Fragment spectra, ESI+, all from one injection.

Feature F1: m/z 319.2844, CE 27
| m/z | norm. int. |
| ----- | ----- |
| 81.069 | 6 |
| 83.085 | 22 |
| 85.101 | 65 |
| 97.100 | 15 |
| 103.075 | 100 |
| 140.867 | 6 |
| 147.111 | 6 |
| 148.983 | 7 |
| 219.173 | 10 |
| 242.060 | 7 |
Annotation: C18H39O4+; most likely C18H38O4 as [M+H]+. No structure assigned. Estimated probability 0.94. Retention time: 7.4 min.
Structure candidates for C18H38O4 [M+H]+, most likely first: 1-[2-[2-(2-methoxyethoxy)ethoxy]ethoxy]undecane, CCCCCCCCCCCOCCOCCOCCOC: 11%; other: 89%
Annotated peaks: 81.069: C6H9+; 83.085: C6H11+; 85.101: C6H13+; 97.100: C7H13+; 103.075: C5H11O2+

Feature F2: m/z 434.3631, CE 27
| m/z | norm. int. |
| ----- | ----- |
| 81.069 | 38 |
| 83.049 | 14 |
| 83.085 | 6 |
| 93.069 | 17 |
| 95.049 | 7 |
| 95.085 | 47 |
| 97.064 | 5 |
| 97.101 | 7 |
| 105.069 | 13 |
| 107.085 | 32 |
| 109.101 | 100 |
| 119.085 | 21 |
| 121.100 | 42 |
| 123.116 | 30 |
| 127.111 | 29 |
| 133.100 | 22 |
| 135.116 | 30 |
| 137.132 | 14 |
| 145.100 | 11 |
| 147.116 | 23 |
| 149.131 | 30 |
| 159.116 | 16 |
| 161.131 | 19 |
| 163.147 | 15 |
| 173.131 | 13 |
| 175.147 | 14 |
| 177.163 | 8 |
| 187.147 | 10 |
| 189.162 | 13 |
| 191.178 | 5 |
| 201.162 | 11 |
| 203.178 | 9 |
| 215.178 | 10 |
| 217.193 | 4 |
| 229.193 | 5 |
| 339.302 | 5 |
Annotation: C27H48NO3+; most likely C27H44O3 as [M+NH4]+. No structure assigned. Estimated probability 0.75. Retention time: 7.4 min.
Structure candidates for C27H44O3 [M+NH4]+, most likely first: Secalciferol, C=C1CCC(O)CC1=CC=C1CCCC2(C)C1CCC2C(C)CCC(O)C(C)(C)O: 11%; other: 89%
Annotated peaks: 81.069: C6H9+; 83.049: C5H7O+; 83.085: C6H11+; 93.069: C7H9+; 95.049: C6H7O+; 95.085: C7H11+; 97.064: C6H9O+; 97.101: C7H13+; 105.069: C8H9+; 107.085: C8H11+; 109.101: C8H13+; 119.085: C9H11+; 121.100: C9H13+; 123.116: C9H15+; 127.111: C8H15O+; 133.100: C10H13+; 135.116: C10H15+; 137.132: C10H17+; 145.100: C11H13+; 147.116: C11H15+; 149.131: C11H17+; 159.116: C12H15+; 161.131: C12H17+; 163.147: C12H19+; 173.131: C13H17+; 175.147: C13H19+; 177.163: C13H21+; 187.147: C14H19+; 189.162: C14H21+; 191.178: C14H23+; 201.162: C15H21+; 203.178: C15H23+; 215.178: C16H23+; 217.193: C16H25+; 229.193: C17H25+; 339.302: C25H39+ (C2H9NO3 lost)

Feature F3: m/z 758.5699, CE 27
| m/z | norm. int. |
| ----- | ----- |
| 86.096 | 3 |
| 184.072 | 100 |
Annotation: PC 34:2, C42H80NO8P, [M+H]+; phosphatidylcholine by its class-specific fragments. Retention time: 7.4 min.
Annotated peaks: 184.072: C5H15NO4P+

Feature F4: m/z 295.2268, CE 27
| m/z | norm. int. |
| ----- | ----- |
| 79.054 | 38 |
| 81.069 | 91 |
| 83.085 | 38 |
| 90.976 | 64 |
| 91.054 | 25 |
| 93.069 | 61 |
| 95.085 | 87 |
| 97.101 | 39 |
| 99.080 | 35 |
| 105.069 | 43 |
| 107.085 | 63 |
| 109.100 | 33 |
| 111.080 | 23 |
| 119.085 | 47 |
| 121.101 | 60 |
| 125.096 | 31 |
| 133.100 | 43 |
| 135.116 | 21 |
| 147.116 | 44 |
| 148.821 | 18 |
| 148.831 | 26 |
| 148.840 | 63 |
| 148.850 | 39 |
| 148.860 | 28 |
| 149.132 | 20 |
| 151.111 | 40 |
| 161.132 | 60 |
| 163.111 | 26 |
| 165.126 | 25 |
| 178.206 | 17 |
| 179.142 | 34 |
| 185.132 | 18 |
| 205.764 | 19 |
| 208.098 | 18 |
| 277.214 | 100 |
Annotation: The ion is C18H31O3+. Estimated probability 1.00. Retention time: 7.4 min.
Annotated peaks: 79.054: C6H7+; 81.069: C6H9+; 83.085: C6H11+; 91.054: C7H7+; 93.069: C7H9+; 95.085: C7H11+; 97.101: C7H13+; 99.080: C6H11O+; 105.069: C8H9+; 107.085: C8H11+; 109.100: C8H13+; 111.080: C7H11O+; 119.085: C9H11+; 121.101: C9H13+; 125.096: C8H13O+; 133.100: C10H13+; 135.116: C10H15+; 147.116: C11H15+; 149.132: C11H17+; 151.111: C10H15O+; 161.132: C12H17+; 163.111: C11H15O+; 165.126: C11H17O+; 179.142: C12H19O+; 277.214: C18H29O2+ (H2O lost)

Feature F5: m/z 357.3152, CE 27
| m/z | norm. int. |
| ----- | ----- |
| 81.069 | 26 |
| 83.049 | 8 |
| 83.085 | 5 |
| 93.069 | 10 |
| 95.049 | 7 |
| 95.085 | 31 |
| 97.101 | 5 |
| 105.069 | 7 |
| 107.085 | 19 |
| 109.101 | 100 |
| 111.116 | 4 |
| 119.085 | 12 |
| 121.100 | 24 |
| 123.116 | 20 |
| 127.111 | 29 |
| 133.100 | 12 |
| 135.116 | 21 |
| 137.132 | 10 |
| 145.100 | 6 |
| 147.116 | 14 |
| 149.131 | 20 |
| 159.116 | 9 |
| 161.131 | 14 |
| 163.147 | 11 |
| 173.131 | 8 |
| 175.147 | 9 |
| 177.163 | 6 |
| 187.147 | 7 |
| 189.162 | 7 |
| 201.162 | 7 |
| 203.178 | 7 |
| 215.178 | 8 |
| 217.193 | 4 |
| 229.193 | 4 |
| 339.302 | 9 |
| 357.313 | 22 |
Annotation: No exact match. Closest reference: 24(S)-hydroxycholesterol, CC(C)C(O)CCC(C)C1CCC2C3CC=C4CC(O)CCC4(C)C3CCC12C ([M+H-H2O]+ 385.3465), shifted by -28.0313 (-C2H4). 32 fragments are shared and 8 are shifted. That gives C25H41O+. Treat the relationship as a lead only. Retention time: 7.4 min.
Annotated peaks: 81.069: C6H9+; 83.085: C6H11+; 93.069: C7H9+; 95.085: C7H11+; 97.101: C7H13+; 105.069: C8H9+; 107.085: C8H11+; 109.101: C8H13+; 111.116: C8H15+; 119.085: C9H11+; 121.100: C9H13+; 123.116: C9H15+; 127.111: C8H15O+; 133.100: C10H13+; 135.116: C10H15+; 137.132: C10H17+; 145.100: C11H13+; 147.116: C11H15+; 149.131: C11H17+; 159.116: C12H15+; 161.131: C12H17+; 163.147: C12H19+; 173.131: C13H17+; 175.147: C13H19+; 177.163: C13H21+; 187.147: C14H19+; 189.162: C14H21+; 201.162: C15H21+; 203.178: C15H23+; 215.178: C16H23+; 217.193: C16H25+; 229.193: C17H25+; 339.302: C25H39+ (H2O lost); 357.313: C25H41O+ (precursor)

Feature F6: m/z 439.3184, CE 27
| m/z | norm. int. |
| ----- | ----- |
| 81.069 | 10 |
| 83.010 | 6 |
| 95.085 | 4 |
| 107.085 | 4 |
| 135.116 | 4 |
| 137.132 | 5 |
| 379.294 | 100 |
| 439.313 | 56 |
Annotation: C27H44NaO3+; most likely C27H44O3 as [M+Na]+. No structure assigned. Estimated probability 0.95. Retention time: 7.4 min.
Structure candidates for C27H44O3 [M+Na]+, most likely first: CC(=O)OCC=C(C)CCC=C(C)CCC(=O)C(C)CCC=C(C)CCC=C(C)C: 20%; CC(=O)OCC=C(C)CCC=C(C)C(O)CC=C(C)CCC=C(C)CCC=C(C)C: 5%; other: 75%
Annotated peaks: 81.069: C6H9+; 83.010: C2H4NaO2+; 137.132: C10H17+; 379.294: C25H40NaO+ (C2H4O2 lost); 439.313: C27H44NaO3+ (precursor)

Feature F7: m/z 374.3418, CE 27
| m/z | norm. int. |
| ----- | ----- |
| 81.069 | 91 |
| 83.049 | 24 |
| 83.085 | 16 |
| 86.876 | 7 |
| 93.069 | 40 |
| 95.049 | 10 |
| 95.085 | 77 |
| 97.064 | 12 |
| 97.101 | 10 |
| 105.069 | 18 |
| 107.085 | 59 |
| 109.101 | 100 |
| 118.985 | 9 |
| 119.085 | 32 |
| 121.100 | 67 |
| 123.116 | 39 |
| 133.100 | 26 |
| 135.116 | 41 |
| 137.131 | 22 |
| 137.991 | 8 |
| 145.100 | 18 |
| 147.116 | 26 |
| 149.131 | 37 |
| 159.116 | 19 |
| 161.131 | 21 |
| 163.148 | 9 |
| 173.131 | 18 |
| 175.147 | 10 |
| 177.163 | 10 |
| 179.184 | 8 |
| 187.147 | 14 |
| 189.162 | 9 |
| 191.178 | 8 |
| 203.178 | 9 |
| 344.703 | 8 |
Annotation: The ion is C25H44NO+. Estimated probability 0.99. Retention time: 7.4 min.
Annotated peaks: 81.069: C6H9+; 83.049: C5H7O+; 83.085: C6H11+; 93.069: C7H9+; 95.049: C6H7O+; 95.085: C7H11+; 97.064: C6H9O+; 97.101: C7H13+; 105.069: C8H9+; 107.085: C8H11+; 109.101: C8H13+; 119.085: C9H11+; 121.100: C9H13+; 123.116: C9H15+; 133.100: C10H13+; 135.116: C10H15+; 137.131: C10H17+; 145.100: C11H13+; 147.116: C11H15+; 149.131: C11H17+; 159.116: C12H15+; 161.131: C12H17+; 163.148: C12H19+; 173.131: C13H17+; 175.147: C13H19+; 177.163: C13H21+; 187.147: C14H19+; 189.162: C14H21+; 191.178: C14H23+; 203.178: C15H23+

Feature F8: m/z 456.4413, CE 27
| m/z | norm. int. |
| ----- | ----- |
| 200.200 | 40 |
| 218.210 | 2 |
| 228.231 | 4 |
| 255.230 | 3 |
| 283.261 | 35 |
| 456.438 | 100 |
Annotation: Formula only (level 4): C28H57NO3, [M+H]+. Retention time: 7.5 min.
Annotated peaks: 200.200: C12H26NO+; 228.231: C14H30NO+; 255.230: C16H31O2+; 283.261: C18H35O2+; 456.438: C28H58NO3+ (precursor)

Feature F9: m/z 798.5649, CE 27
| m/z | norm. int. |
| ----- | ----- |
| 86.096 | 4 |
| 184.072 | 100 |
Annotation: Lipid PC 36:4;O (C44H80NO9P, [M+H]+); chains and positions are not fixed. Estimated probability 0.98. Retention time: 7.5 min.
Annotated peaks: 184.072: C5H15NO4P+

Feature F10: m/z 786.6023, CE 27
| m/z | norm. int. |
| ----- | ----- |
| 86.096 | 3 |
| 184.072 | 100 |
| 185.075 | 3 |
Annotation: [M+H]+ of PC 36:2, C44H84NO8P (rule-based lipid annotation). Only the total of carbons and double bonds is known. Retention time: 7.5 min.
Annotated peaks: 184.072: C5H15NO4P+

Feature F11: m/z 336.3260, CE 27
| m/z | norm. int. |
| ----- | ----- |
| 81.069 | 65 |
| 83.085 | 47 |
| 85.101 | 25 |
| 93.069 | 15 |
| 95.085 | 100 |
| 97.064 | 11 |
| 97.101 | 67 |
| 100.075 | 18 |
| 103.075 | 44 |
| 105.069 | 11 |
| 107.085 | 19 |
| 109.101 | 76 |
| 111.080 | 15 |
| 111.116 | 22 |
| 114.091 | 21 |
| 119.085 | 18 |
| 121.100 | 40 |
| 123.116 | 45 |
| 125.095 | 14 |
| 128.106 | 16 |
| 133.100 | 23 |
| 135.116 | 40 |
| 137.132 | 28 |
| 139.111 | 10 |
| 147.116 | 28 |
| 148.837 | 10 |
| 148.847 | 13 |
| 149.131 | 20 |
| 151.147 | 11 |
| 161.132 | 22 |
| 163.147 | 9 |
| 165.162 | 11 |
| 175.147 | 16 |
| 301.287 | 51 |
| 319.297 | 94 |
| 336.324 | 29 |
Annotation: C22H42NO+; most likely C22H41NO as [M+H]+. No structure assigned. Estimated probability 0.94. Retention time: 7.5 min.
Annotated peaks: 81.069: C6H9+; 83.085: C6H11+; 85.101: C6H13+; 93.069: C7H9+; 95.085: C7H11+; 97.064: C6H9O+; 97.101: C7H13+; 100.075: C5H10NO+; 105.069: C8H9+; 107.085: C8H11+; 109.101: C8H13+; 111.080: C7H11O+; 111.116: C8H15+; 114.091: C6H12NO+; 119.085: C9H11+; 121.100: C9H13+; 123.116: C9H15+; 125.095: C8H13O+; 128.106: C7H14NO+; 133.100: C10H13+; 135.116: C10H15+; 137.132: C10H17+; 139.111: C9H15O+; 147.116: C11H15+; 149.131: C11H17+; 151.147: C11H19+; 161.132: C12H17+; 163.147: C12H19+; 165.162: C12H21+; 175.147: C13H19+; 301.287: C22H37+ (H2O + NH3 lost); 319.297: C22H39O+ (NH3 lost); 336.324: C22H42NO+ (precursor)

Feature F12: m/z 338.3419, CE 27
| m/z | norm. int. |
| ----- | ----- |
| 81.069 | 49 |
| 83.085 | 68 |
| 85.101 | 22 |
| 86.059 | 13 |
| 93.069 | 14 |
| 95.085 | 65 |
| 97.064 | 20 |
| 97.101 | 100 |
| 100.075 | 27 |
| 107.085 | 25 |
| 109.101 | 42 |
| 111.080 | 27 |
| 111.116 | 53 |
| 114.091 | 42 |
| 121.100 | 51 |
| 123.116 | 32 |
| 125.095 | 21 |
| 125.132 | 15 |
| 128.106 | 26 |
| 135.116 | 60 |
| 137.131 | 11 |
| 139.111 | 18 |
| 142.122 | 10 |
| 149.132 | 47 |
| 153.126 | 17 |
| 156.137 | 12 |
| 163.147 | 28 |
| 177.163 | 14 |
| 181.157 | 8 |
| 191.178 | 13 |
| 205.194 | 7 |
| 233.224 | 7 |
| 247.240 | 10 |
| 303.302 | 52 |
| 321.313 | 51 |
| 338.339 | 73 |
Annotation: The ion is C22H44NO+. May be an in-source fragment. Estimated probability 1.00. Retention time: 7.5 min.
Annotated peaks: 81.069: C6H9+; 83.085: C6H11+; 85.101: C6H13+; 86.059: C4H8NO+; 93.069: C7H9+; 95.085: C7H11+; 97.064: C6H9O+; 97.101: C7H13+; 100.075: C5H10NO+; 107.085: C8H11+; 109.101: C8H13+; 111.080: C7H11O+; 111.116: C8H15+; 114.091: C6H12NO+; 121.100: C9H13+; 123.116: C9H15+; 125.095: C8H13O+; 125.132: C9H17+; 128.106: C7H14NO+; 135.116: C10H15+; 137.131: C10H17+; 139.111: C9H15O+; 142.122: C8H16NO+; 149.132: C11H17+; 153.126: C10H17O+; 156.137: C9H18NO+; 163.147: C12H19+; 177.163: C13H21+; 181.157: C12H21O+; 303.302: C22H39+ (H2O + NH3 lost); 321.313: C22H41O+ (NH3 lost); 338.339: C22H44NO+ (precursor)

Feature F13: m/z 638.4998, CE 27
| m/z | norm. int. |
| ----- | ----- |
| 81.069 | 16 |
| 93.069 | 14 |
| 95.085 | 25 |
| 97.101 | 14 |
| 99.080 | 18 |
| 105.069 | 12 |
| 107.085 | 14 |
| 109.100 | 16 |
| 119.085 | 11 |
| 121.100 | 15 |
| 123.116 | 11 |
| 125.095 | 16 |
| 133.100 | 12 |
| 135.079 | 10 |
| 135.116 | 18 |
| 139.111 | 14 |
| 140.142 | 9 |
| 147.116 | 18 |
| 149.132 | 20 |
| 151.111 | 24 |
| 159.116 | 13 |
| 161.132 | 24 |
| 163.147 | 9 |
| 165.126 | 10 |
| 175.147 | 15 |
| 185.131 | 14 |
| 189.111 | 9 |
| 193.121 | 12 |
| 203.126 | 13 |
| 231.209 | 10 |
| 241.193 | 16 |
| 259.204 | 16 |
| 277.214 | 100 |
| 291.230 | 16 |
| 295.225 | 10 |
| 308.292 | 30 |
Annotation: Tentative composition C37H68NO7+. Estimated probability 0.79. Retention time: 7.5 min.
Annotated peaks: 81.069: C6H9+; 93.069: C7H9+; 95.085: C7H11+; 97.101: C7H13+; 99.080: C6H11O+; 105.069: C8H9+; 107.085: C8H11+; 109.100: C8H13+; 119.085: C9H11+; 121.100: C9H13+; 123.116: C9H15+; 125.095: C8H13O+; 133.100: C10H13+; 135.079: C9H11O+; 135.116: C10H15+; 139.111: C9H15O+; 147.116: C11H15+; 149.132: C11H17+; 151.111: C10H15O+; 159.116: C12H15+; 161.132: C12H17+; 163.147: C12H19+; 165.126: C11H17O+; 175.147: C13H19+; 185.131: C14H17+; 189.111: C9H17O4+; 193.121: C12H17O2+; 203.126: C10H19O4+; 231.209: C17H27+; 241.193: C18H25+; 259.204: C18H27O+; 277.214: C18H29O2+; 291.230: C19H31O2+; 295.225: C18H31O3+; 308.292: C20H38NO+

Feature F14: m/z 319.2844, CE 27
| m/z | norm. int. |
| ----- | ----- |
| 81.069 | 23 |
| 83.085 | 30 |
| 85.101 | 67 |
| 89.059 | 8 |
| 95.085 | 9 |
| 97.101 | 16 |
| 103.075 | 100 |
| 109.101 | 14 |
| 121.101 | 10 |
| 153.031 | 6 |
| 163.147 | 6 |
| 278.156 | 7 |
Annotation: C18H39O4+; most likely C18H38O4 as [M+H]+. No structure assigned. Estimated probability 0.93. Retention time: 7.5 min.
Structure candidates for C18H38O4 [M+H]+, most likely first: 1-[2-[2-(2-methoxyethoxy)ethoxy]ethoxy]undecane, CCCCCCCCCCCOCCOCCOCCOC: 11%; other: 89%
Annotated peaks: 81.069: C6H9+; 83.085: C6H11+; 85.101: C6H13+; 95.085: C7H11+; 97.101: C7H13+; 103.075: C5H11O2+; 109.101: C8H13+; 121.101: C9H13+; 163.147: C12H19+

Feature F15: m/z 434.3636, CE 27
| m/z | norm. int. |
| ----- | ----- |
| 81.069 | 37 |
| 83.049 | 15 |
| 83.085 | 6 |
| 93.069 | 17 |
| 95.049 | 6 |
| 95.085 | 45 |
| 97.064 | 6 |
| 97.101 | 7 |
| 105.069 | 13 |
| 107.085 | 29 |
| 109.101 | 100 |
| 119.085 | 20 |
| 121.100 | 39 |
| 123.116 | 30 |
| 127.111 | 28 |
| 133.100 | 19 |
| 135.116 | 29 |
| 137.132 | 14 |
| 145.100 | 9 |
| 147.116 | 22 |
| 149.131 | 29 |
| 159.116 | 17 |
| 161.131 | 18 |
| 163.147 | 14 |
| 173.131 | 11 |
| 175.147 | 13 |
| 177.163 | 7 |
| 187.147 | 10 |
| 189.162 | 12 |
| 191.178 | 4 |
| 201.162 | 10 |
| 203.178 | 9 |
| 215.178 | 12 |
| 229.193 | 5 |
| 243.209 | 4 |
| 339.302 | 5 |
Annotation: C27H48NO3+; most likely C27H44O3 as [M+NH4]+. No structure assigned. Estimated probability 0.75. Retention time: 7.5 min.
Structure candidates for C27H44O3 [M+NH4]+, most likely first: Secalciferol, C=C1CCC(O)CC1=CC=C1CCCC2(C)C1CCC2C(C)CCC(O)C(C)(C)O: 11%; other: 89%
Annotated peaks: 81.069: C6H9+; 83.049: C5H7O+; 83.085: C6H11+; 93.069: C7H9+; 95.049: C6H7O+; 95.085: C7H11+; 97.064: C6H9O+; 97.101: C7H13+; 105.069: C8H9+; 107.085: C8H11+; 109.101: C8H13+; 119.085: C9H11+; 121.100: C9H13+; 123.116: C9H15+; 127.111: C8H15O+; 133.100: C10H13+; 135.116: C10H15+; 137.132: C10H17+; 145.100: C11H13+; 147.116: C11H15+; 149.131: C11H17+; 159.116: C12H15+; 161.131: C12H17+; 163.147: C12H19+; 173.131: C13H17+; 175.147: C13H19+; 177.163: C13H21+; 187.147: C14H19+; 189.162: C14H21+; 191.178: C14H23+; 201.162: C15H21+; 203.178: C15H23+; 215.178: C16H23+; 229.193: C17H25+; 243.209: C18H27+; 339.302: C25H39+ (C2H9NO3 lost)

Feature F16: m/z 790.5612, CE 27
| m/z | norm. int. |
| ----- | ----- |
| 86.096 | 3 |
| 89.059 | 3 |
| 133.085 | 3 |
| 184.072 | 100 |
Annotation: C42H81NO10P+; most likely C42H80NO10P as [M+H]+. No structure assigned. Likely class: Glycerophospholipids. Estimated probability 0.93. Retention time: 7.5 min.
Annotated peaks: 184.072: C5H15NO4P+

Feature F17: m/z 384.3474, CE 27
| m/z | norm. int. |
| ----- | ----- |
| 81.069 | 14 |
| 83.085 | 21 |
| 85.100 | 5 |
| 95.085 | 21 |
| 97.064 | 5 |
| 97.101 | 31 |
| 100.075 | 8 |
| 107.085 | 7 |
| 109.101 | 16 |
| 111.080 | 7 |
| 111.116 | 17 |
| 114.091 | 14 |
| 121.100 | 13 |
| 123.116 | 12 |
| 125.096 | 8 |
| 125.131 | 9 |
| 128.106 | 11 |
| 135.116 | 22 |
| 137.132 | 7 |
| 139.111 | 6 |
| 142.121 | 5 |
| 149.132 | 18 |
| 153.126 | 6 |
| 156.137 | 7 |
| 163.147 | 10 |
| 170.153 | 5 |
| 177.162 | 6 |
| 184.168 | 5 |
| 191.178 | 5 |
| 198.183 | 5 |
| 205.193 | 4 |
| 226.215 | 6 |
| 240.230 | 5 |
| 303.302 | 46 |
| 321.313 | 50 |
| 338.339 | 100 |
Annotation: C23H46NO3+; most likely C23H45NO3 as [M+H]+. No structure assigned. Estimated probability 0.93. Retention time: 7.6 min.
Structure candidates for C23H45NO3 [M+H]+, most likely first: 23-amino-23-oxotricosanoic acid, NC(=O)CCCCCCCCCCCCCCCCCCCCCC(=O)O: 13%; other: 87%
Annotated peaks: 81.069: C6H9+; 83.085: C6H11+; 85.100: C6H13+; 95.085: C7H11+; 97.064: C6H9O+; 97.101: C7H13+; 100.075: C5H10NO+; 107.085: C8H11+; 109.101: C8H13+; 111.080: C7H11O+; 111.116: C8H15+; 114.091: C6H12NO+; 121.100: C9H13+; 123.116: C9H15+; 125.096: C8H13O+; 125.131: C9H17+; 128.106: C7H14NO+; 135.116: C10H15+; 137.132: C10H17+; 139.111: C9H15O+; 142.121: C8H16NO+; 149.132: C11H17+; 153.126: C10H17O+; 156.137: C9H18NO+; 163.147: C12H19+; 170.153: C10H20NO+; 177.162: C13H21+; 184.168: C11H22NO+; 191.178: C14H23+; 198.183: C12H24NO+; 205.193: C15H25+; 226.215: C14H28NO+; 240.230: C15H30NO+; 303.302: C22H39+ (CH7NO3 lost); 321.313: C22H41O+ (CH5NO2 lost); 338.339: C22H44NO+ (CH2O2 lost)

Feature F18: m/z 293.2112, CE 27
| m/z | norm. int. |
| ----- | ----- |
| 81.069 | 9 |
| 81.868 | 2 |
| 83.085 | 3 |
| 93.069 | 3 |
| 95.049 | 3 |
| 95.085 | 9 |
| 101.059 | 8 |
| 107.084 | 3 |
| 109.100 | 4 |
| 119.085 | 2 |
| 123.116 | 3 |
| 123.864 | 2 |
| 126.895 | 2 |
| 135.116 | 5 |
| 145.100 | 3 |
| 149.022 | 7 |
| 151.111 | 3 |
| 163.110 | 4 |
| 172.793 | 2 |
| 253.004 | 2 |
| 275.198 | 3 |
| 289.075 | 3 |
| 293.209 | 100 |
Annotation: The ion is C18H29O3+. Estimated probability 0.99. Retention time: 7.6 min.
Annotated peaks: 81.069: C6H9+; 83.085: C6H11+; 93.069: C7H9+; 95.049: C6H7O+; 95.085: C7H11+; 101.059: C5H9O2+; 107.084: C8H11+; 109.100: C8H13+; 119.085: C9H11+; 123.116: C9H15+; 135.116: C10H15+; 145.100: C11H13+; 151.111: C10H15O+; 163.110: C11H15O+; 275.198: C18H27O2+ (H2O lost); 293.209: C18H29O3+ (precursor)

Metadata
Species: Helicoverpa armigera
MS platform: Thermo Fusion Tribrid Orbitrap
Medium: artificial diet
Material: whole larvae
Time: late response (48 h)
Method: positive mode
Treatment: artificial diet (control)
Sample metadata: sample source: Late
Project: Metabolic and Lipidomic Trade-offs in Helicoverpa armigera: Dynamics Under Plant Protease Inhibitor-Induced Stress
